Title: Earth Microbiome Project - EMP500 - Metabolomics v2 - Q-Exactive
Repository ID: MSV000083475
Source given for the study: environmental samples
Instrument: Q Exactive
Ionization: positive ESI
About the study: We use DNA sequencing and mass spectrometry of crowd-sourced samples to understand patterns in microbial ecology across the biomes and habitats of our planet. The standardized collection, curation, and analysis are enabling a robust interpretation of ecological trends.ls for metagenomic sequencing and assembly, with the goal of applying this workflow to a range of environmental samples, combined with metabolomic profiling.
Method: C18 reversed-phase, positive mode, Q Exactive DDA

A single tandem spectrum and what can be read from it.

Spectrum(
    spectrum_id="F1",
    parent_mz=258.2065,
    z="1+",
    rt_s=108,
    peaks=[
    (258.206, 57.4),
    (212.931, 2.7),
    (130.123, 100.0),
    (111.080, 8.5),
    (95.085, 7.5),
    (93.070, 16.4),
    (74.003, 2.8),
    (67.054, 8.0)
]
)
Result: C14H28NO3+; most likely C14H27NO3 as [M+H]+. No structure assigned.
Chance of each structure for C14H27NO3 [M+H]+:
  COCCN(CC1(C(=O)O)CCCCC1)C(C)C (16%)
  CCN(CC1(C(=O)O)CCCCC1)C(C)COC (6%)
  something else (78%)
Peak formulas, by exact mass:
  258.206: C14H28NO3+ precursor
  130.123: C7H16NO+
  111.080: C7H11O+
  95.085: C7H11+
  93.070: C7H9+
  67.054: C5H7+
